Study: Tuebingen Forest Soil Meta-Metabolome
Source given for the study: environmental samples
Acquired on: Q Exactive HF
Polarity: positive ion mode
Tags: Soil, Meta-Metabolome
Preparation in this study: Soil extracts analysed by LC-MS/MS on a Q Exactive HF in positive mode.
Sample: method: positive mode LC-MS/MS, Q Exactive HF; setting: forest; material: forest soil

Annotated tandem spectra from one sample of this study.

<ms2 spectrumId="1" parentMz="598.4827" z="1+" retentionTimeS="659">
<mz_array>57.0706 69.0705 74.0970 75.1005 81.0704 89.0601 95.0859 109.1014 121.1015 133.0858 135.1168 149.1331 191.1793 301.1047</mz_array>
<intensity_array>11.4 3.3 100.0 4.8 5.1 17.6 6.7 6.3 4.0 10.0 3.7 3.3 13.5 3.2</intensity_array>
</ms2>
Ion formula C38H64NO4+; adduct and structure open. Estimated probability 0.99.
Assigned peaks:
  191.1793 C14H23+
  109.1014 C8H13+
  95.0859 C7H11+
  81.0704 C6H9+
  57.0706 C4H9+

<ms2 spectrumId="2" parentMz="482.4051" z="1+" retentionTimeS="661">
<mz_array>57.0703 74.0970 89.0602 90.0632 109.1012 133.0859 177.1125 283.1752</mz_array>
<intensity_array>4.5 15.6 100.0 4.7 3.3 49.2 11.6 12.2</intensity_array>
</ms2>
C25H56NO7+; most likely C25H52O7 as [M+NH4]+. No structure assigned. Estimated probability 0.93.
Possible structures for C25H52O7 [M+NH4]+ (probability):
  CCCCCCCCCCCCCOCCOCCOCCOCCOCCOCCO, p=0.21
  CCCCCCCCCCCC(C)OCCOCCOCCOCCOCCOCCO (in silico), p=0.12
  CC(C)CCCCCCCCCCOCCOCCOCCOCCOCCOCCO, p=0.03
  something else, p=0.64
Assigned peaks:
  283.1752 C12H27O7+
  57.0703 C4H9+

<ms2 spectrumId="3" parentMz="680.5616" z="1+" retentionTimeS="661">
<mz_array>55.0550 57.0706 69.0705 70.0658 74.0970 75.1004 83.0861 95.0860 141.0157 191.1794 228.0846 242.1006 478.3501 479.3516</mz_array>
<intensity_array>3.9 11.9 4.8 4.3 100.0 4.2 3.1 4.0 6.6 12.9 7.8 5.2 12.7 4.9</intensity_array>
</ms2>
Unknown.

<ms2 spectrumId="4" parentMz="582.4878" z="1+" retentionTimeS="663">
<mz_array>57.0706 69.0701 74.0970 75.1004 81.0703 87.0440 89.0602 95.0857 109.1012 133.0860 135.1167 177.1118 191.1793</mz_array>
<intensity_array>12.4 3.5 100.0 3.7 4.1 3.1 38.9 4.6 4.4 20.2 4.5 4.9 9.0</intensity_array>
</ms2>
Ion formula C38H64NO3+; adduct and structure open. This ion alone may not settle the call. Estimated probability 0.96.
Assigned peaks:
  191.1793 C14H23+
  109.1012 C8H13+
  95.0857 C7H11+
  81.0703 C6H9+
  74.0970 C4H12N+
  57.0706 C4H9+

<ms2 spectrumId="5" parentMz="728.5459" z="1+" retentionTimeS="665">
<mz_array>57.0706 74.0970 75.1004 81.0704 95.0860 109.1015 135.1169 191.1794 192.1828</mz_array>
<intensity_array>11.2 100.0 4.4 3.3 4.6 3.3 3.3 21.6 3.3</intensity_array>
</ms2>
Unknown.

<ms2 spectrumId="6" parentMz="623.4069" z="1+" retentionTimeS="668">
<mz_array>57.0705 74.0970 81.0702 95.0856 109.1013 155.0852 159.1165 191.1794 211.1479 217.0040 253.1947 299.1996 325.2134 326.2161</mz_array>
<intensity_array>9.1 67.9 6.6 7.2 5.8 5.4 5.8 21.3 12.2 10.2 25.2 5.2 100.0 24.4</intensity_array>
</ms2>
Ion formula C40H56NaO4+; adduct and structure open. This ion alone may not settle the call. Estimated probability 0.95.
Assigned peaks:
  325.2134 C20H30NaO2+
  253.1947 C19H25+
  211.1479 C16H19+
  191.1794 C14H23+
  159.1165 C12H15+
  155.0852 C12H11+
  109.1013 C8H13+
  95.0856 C7H11+
  81.0702 C6H9+
  57.0705 C4H9+

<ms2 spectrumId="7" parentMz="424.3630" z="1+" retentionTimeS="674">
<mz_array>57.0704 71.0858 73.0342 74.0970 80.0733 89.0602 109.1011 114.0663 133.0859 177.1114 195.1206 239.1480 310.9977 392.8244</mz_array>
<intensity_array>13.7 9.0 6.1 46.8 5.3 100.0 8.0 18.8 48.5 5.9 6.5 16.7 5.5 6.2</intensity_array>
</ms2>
Ion formula C22H50NO6+; adduct and structure open. Likely class: Organooxygen compounds. Estimated probability 0.98.
Assigned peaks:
  109.1011 C8H13+
  71.0858 C5H11+
  57.0704 C4H9+

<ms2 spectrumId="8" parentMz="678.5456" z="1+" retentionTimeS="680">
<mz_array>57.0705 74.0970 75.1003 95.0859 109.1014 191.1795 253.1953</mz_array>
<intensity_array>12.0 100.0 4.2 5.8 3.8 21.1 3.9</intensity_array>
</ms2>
Not annotated.
